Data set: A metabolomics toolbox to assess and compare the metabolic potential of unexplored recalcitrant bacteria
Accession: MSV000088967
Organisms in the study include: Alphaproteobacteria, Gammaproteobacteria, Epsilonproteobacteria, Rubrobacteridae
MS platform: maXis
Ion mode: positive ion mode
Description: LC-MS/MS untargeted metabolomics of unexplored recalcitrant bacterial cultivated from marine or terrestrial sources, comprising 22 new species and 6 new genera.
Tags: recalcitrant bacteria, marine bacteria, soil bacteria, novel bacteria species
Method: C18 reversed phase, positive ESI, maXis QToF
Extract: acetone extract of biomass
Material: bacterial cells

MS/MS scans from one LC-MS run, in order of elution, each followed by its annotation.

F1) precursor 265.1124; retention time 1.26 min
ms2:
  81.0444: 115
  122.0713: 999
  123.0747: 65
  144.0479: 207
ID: C12H17N4OS, seen as [M]+. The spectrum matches Thiamine, Cc1ncc(C[n+]2csc(CCO)c2C)c(=N)[nH]1 (MSI level 2). Isomers are not excluded. Compound class: Organoheterocyclic compounds / Diazines.
Peak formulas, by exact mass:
- 144.0479 C6H10NOS+ loss of C6H7N3
- 122.0713 C6H8N3+ (piece *Cc1cnc(C)[nH]c1=N)
- 81.0444 C4H5N2+ loss of C8H12N2OS

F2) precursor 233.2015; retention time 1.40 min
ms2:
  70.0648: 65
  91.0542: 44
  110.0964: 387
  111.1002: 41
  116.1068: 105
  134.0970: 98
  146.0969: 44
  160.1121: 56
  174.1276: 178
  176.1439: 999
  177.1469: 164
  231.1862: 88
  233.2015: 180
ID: Composition C15H25N2+; not identified further.
Ranked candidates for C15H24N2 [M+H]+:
- Aloperine, C1=C2CCCNC2C2CC1C1CCCCN1C2, p=0.14
- 5,6-Didehydrosparteine, C1=C2C3CC(CN2CCC1)C1CCCCN1C3, p=0.03
- something else, p=0.83
Peak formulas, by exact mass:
- 233.2015 C15H25N2+ precursor
- 176.1439 C12H18N+ loss of C3H7N
- 174.1276 C12H16N+ loss of C3H9N
- 160.1121 C11H14N+ loss of C4H11N
- 146.0969 C10H12N+ loss of C5H13N
- 134.0970 C9H12N+ loss of C6H13N
- 110.0964 C7H12N+ loss of C8H13N
- 91.0542 C7H7+ loss of C8H18N2
- 70.0648 C4H8N+ loss of C11H17N

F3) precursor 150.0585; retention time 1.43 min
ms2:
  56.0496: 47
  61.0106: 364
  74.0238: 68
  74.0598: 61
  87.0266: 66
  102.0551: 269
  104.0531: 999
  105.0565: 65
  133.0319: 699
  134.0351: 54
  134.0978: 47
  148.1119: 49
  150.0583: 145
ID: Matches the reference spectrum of Methionine. Formula C5H11NO2S, ion [M+H]+, structure CSCCC(N)C(=O)O. No standard was run, so an isomer is possible. Belongs to Organic acids and derivatives / Carboxylic acids and derivatives.
Peak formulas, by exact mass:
- 150.0583 C5H12NO2S+ precursor
- 133.0319 C5H9O2S+ loss of NH3
- 104.0531 C4H10NS+ loss of CH2O2
- 102.0551 C4H8NO2+ loss of CH4S
- 87.0266 C4H7S+ loss of CH5NO2
- 74.0598 C3H8NO+ loss of C2H4OS
- 74.0238 C2H4NO2+ loss of C3H8S
- 61.0106 C2H5S+ loss of C3H7NO2
- 56.0496 C3H6N+ loss of C2H6O2S

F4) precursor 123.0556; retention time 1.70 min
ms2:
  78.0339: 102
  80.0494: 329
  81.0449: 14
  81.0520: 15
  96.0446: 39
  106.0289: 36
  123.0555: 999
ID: Nicotinamide, NC(=O)c1cccnc1; C6H6N2O, [M+H]+. No standard was run. Class: Pyridines and derivatives.
Ranked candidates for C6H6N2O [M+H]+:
- Nicotinamide, NC(=O)c1cccnc1, p=0.90
- something else, p=0.10
Peak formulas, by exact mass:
- 123.0555 C6H7N2O+ precursor
- 106.0289 C6H4NO+ loss of NH3
- 96.0446 C5H6NO+ loss of HCN
- 81.0449 C4H5N2+ loss of C2H2O
- 80.0494 C5H6N+ loss of HNCO
- 78.0339 C5H4N+ loss of CH3NO

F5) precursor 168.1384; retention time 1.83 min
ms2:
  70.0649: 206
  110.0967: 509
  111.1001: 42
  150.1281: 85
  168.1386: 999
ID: Composition C10H18NO+; not identified further.
Peak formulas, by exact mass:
- 168.1386 C10H18NO+ precursor
- 150.1281 C10H16N+ loss of H2O
- 110.0967 C7H12N+ loss of C3H6O
- 70.0649 C4H8N+ loss of C6H10O

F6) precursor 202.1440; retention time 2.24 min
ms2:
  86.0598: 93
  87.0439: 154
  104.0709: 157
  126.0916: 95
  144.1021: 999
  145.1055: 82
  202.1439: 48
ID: C10H20NO3+; most likely C10H19NO3 as [M+H]+. No structure assigned. Class: Carboxylic acids and derivatives.
Ranked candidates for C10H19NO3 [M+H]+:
- CC(=O)CC(C)(C)NCCCC(=O)O (in silico), p=0.10
- something else, p=0.90
Peak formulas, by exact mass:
- 202.1439 C10H20NO3+ precursor
- 144.1021 C7H14NO2+ loss of C3H6O
- 126.0916 C7H12NO+ loss of C3H8O2
- 104.0709 C4H10NO2+ loss of C6H10O
- 87.0439 C4H7O2+ loss of C6H13NO
- 86.0598 C4H8NO+ loss of C6H12O2

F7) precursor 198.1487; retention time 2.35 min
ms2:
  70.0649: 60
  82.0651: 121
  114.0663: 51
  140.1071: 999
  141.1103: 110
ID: C11H20NO2+; most likely C11H19NO2 as [M+H]+. No structure assigned.
Ranked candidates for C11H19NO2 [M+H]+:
- 1-[1-methyl-5-(2-oxopropyl)pyrrolidin-2-yl]propan-2-one, CC(=O)CC1CCC(CC(C)=O)N1C, p=0.21
- 1-[6-(2-oxopropyl)piperidin-2-yl]propan-2-one, CC(=O)CC1CCCC(CC(C)=O)N1, p=0.09
- something else, p=0.70
Peak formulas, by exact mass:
- 140.1071 C8H14NO+ loss of C3H6O
- 82.0651 C5H8N+ loss of C6H12O2
- 70.0649 C4H8N+ loss of C7H12O2

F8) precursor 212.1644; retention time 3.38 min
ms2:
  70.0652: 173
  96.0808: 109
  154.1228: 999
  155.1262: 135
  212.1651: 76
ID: C12H22NO2+; most likely C12H21NO2 as [M+H]+. No structure assigned.
Ranked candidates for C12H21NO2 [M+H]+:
- CCC(=O)CC1CCCC(CC(C)=O)N1 (in silico), p=0.13
- 1-[1-methyl-6-(2-oxopropyl)piperidin-2-yl]propan-2-one, CC(=O)CC1CCCC(CC(C)=O)N1C, p=0.06
- something else, p=0.81
Peak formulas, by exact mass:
- 212.1651 C12H22NO2+ precursor
- 154.1228 C9H16NO+ loss of C3H6O
- 96.0808 C6H10N+ loss of C6H12O2
- 70.0652 C4H8N+ loss of C8H14O2

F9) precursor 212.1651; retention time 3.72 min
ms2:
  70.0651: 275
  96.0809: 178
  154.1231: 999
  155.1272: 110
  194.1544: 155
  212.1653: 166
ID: Composition C12H22NO2+; not identified further.
Peak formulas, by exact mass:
- 212.1653 C12H22NO2+ precursor
- 194.1544 C12H20NO+ loss of H2O
- 154.1231 C9H16NO+ loss of C3H6O
- 96.0809 C6H10N+ loss of C6H12O2
- 70.0651 C4H8N+ loss of C8H14O2

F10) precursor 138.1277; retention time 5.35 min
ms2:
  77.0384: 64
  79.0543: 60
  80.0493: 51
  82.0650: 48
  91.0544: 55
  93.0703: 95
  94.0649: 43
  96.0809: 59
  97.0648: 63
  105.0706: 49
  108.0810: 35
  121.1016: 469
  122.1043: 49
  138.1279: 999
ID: C9H16N+; most likely C9H15N as [M+H]+. No structure assigned.
Peak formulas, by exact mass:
- 138.1279 C9H16N+ precursor
- 121.1016 C9H13+ loss of NH3
- 108.0810 C7H10N+ loss of C2H6
- 96.0809 C6H10N+ loss of C3H6
- 94.0649 C6H8N+ loss of C3H8
- 93.0703 C7H9+ loss of C2H7N
- 82.0650 C5H8N+ loss of C4H8
- 80.0493 C5H6N+ loss of C4H10
- 79.0543 C6H7+ loss of C3H9N

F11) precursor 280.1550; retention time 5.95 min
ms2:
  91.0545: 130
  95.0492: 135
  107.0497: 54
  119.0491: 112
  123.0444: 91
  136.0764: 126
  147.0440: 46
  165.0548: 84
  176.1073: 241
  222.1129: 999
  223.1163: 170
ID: Composition C15H22NO4+; not identified further. Class: Carboxylic acids and derivatives.
Peak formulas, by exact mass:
- 222.1129 C12H16NO3+ loss of C3H6O
- 176.1073 C11H14NO+ loss of C4H8O3
- 165.0548 C9H9O3+ loss of C6H13NO
- 147.0440 C9H7O2+ loss of C6H15NO2
- 136.0764 C8H10NO+ loss of C7H12O3
- 123.0444 C7H7O2+ loss of C8H15NO2
- 119.0491 C8H7O+ loss of C7H15NO3
- 107.0497 C7H7O+ loss of C8H15NO3
- 95.0492 C6H7O+ loss of C9H15NO3
- 91.0545 C7H7+ loss of C8H15NO4

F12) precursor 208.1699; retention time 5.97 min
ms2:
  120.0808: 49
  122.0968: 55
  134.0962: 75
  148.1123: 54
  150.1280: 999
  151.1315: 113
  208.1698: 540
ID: Composition C13H22NO+; not identified further.
Peak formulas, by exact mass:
- 208.1698 C13H22NO+ precursor
- 150.1280 C10H16N+ loss of C3H6O
- 148.1123 C10H14N+ loss of C3H8O
- 134.0962 C9H12N+ loss of C4H10O
- 122.0968 C8H12N+ loss of C5H10O
- 120.0808 C8H10N+ loss of C5H12O
